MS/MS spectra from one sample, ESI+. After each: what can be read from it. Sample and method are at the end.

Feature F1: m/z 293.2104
71.0858 6 C5H11+
79.0544 7 C6H7+
81.0337 13 C5H5O+
81.0700 7 C6H9+
91.0543 7 C7H7+
93.0699 6 C7H9+
95.0491 15 C6H7O+
95.0855 8 C7H11+
99.0805 7 C6H11O+
105.0698 6 C8H9+
107.0855 9 C8H11+
119.0855 5 C9H11+
133.1013 5 C10H13+
147.0443 4
151.1118 100 C10H15O+
177.1274 9 C12H17O+
275.2004 14 C18H27O2+ (H2O lost)
293.2104 25 C18H29O3+ precursor
ID: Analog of FA 18:3;O; mass difference -2.0157, -H2. Likely C18H28O3, observed as [M+H]+. Treat the relationship as a lead only. Observed at 9.0 min.

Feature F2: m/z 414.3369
70.0655 2 C4H8N+
79.0544 2 C6H7+
81.0700 2 C6H9+
86.0601 4 C4H8NO+
87.0441 5 C4H7O2+
89.0598 3
91.0543 2 C7H7+
93.0699 2 C7H9+
95.0856 2 C7H11+
97.1012 2 C7H13+
98.0601 13 C5H8NO+
100.1120 2 C6H14N+
105.0698 2 C8H9+
107.0855 2 C8H11+
109.1011 2 C8H13+
112.0757 3 C6H10NO+
119.0856 2 C9H11+
121.1011 2 C9H13+
130.0863 2 C6H12NO2+
139.1118 2 C9H15O+
145.1223 2 C8H17O2+
147.1167 2 C11H15+
161.1324 4 C12H17+
162.1276 4 C11H16N+
168.1382 2 C10H18NO+
173.1172 2
186.1489 22 C10H20NO2+
226.1806 2 C13H24NO2+
228.1595 3
235.1902 2
255.2107 3 C19H27+
273.2213 3 C19H29O+
300.1799 4
396.2749 2
396.3267 2 C27H42NO+ (H2O lost)
414.3365 100 C27H44NO2+ precursor
ID: Best ion formula, uncertain: C27H44NO2+. Class: Steroids and steroid derivatives. (p = 0.87). Observed at 8.9 min.

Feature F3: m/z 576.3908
70.0654 2 C4H8N+
73.0286 2 C3H5O2+
81.0700 4 C6H9+
85.0285 6 C4H5O2+
91.0390 5 C3H7O3+
91.0542 2 C7H7+
93.0698 3 C7H9+
95.0854 3 C7H11+
97.0284 6 C5H5O2+
105.0699 4 C8H9+
107.0855 4 C8H11+
109.1012 3 C8H13+
112.1121 2 C7H14N+
119.0854 3 C9H11+
121.1012 3 C9H13+
124.1120 2 C8H14N+
126.1277 2 C8H16N+
127.0388 2 C6H7O3+
131.0856 3 C10H11+
133.1011 5 C10H13+
135.1166 3 C10H15+
142.1225 2 C8H16NO+
145.1012 5 C11H13+
147.1168 8 C11H15+
157.1013 4 C12H13+
159.1170 6 C12H15+
161.1325 14 C12H17+
173.1326 3 C13H17+
253.1953 3 C19H25+
255.2105 17 C19H27+
273.2215 2 C19H29O+
396.3253 2 C27H42NO+
414.3377 2 C27H44NO2+
444.2608 2
558.3795 3 C33H52NO6+ (H2O lost)
576.3897 100 C33H54NO7+ precursor
ID: Ion C33H54NO7+, likely [M+H]+ of C33H53NO7; structure open. (p = 0.91). Observed at 8.9 min.

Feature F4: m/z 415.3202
79.0543 3 C6H7+
81.0701 11 C6H9+
85.0650 3 C5H9O+
93.0700 6 C7H9+
95.0856 7 C7H11+
105.0699 6 C8H9+
107.0855 9 C8H11+
109.1012 9 C8H13+
111.0441 5 C6H7O2+
119.0856 6 C9H11+
121.1013 10 C9H13+
123.1168 4 C9H15+
125.0962 7 C8H13O+
131.0856 5 C10H11+
133.1011 7 C10H13+
135.1167 4 C10H15+
139.1118 5 C9H15O+
145.1013 7 C11H13+
147.1169 7 C11H15+
149.0960 4 C10H13O+
157.1013 5 C12H13+
159.1169 8 C12H15+
161.1326 5 C12H17+
163.1118 6 C11H15O+
167.1067 4 C10H15O2+
171.1167 3 C13H15+
173.1322 4 C13H17+
181.1223 4 C11H17O2+
213.1639 8 C16H21+
215.1797 40 C16H23+
233.1904 5 C16H25O+
253.1946 4 C19H25+
271.2055 7 C19H27O+
317.2468 5 C21H33O2+ (C6H10O lost)
397.3098 10 C27H41O2+ (H2O lost)
415.3207 100 C27H43O3+ precursor
ID: Ion formula C27H43O3+; adduct and structure open. (p = 1.00). Observed at 8.8 min.

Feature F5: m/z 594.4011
70.0654 2 C4H8N+
81.0701 4 C6H9+
84.0810 2 C5H10N+
85.0285 4 C4H5O2+
91.0388 3 C3H7O3+
91.0543 3 C7H7+
93.0698 2 C7H9+
95.0856 4 C7H11+
97.0285 3 C5H5O2+
98.0963 4 C6H12N+
105.0699 3 C8H9+
107.0855 3 C8H11+
112.1118 3 C7H14N+
117.0702 2 C9H9+
119.0857 4 C9H11+
121.1014 2 C9H13+
126.1273 2 C8H16N+
131.0857 2 C10H11+
133.1016 3 C10H13+
135.1169 2 C10H15+
136.0622 2
138.1278 3 C9H16N+
140.1071 12 C8H14NO+
145.1013 4 C11H13+
147.1166 5 C11H15+
159.1171 3 C12H15+
161.1325 8 C12H17+
162.1277 34 C11H16N+
163.1118 2 C11H15O+
166.1230 2 C10H16NO+
173.1324 2 C13H17+
255.2108 10 C19H27+
273.2209 3 C19H29O+
558.3807 5 C33H52NO6+ (2 H2O lost)
576.3896 27 C33H54NO7+ (H2O lost)
594.4008 100 C33H56NO8+ precursor
ID: Ion C33H56NO8+, likely [M+H]+ of C33H55NO8; structure open. Class: Steroids and steroid derivatives. (p = 0.97). Observed at 8.9 min.

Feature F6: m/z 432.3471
93.0699 1 C7H9+
95.0856 2 C7H11+
98.0964 3 C6H12N+
107.0855 1 C8H11+
112.1120 2 C7H14N+
126.1277 2 C8H16N+
138.1277 1 C9H16N+
140.1069 10 C8H14NO+
145.1011 1 C11H13+
147.1164 2 C11H15+
159.1166 1 C12H15+
161.1325 4 C12H17+
162.1277 22 C11H16N+
166.1224 2 C10H16NO+
215.1799 1 C16H23+
255.2106 2 C19H27+
273.2210 3 C19H29O+
396.3257 6 C27H42NO+ (2 H2O lost)
414.3368 29 C27H44NO2+ (H2O lost)
432.3473 100 C27H46NO3+ precursor
ID: Ion C27H46NO3+, likely [M+H]+ of C27H45NO3; structure open. (p = 0.98). Observed at 9.0 min.

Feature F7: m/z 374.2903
71.0494 5 C4H7O+
95.0855 21 C7H11+
109.1012 5 C8H13+
130.1227 100 C7H16NO+
154.1226 27 C9H16NO+
156.1384 5 C9H18NO+
173.1173 4 C9H17O3+
174.1488 9 C9H20NO2+
210.1489 6
282.2426 5 C17H32NO2+ (C3H8O3 lost)
292.2263 4 C18H30NO2+ (C2H10O3 lost)
293.2105 13 C18H29O3+ (C2H11NO2 lost)
310.2370 10 C18H32NO3+ (C2H8O2 lost)
356.2798 7 C20H38NO4+ (H2O lost)
ID: Ion C20H40NO5+, likely [M+H]+ of C20H39NO5; structure open. (p = 0.91). Observed at 8.9 min.

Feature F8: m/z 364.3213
91.0542 48 C7H7+
117.0699 12 C9H9+
119.0856 11 C9H11+
135.0804 12 C9H11O+
228.2323 6 C14H30NO+
272.2581 16 C16H34NO2+ (C7H8 lost)
364.3212 100 C23H42NO2+ precursor
ID: Ion formula C23H42NO2+; adduct and structure open. (p = 1.00). Observed at 9.0 min.

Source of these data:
Sample origin: Solanum lycopersicum
MS platform: Q Exactive
Time: 24h
Method: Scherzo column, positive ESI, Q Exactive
Material: Seedling
Extract: methanol-water (1:1)
Dataset: Tomato Endophyte Positive Mode
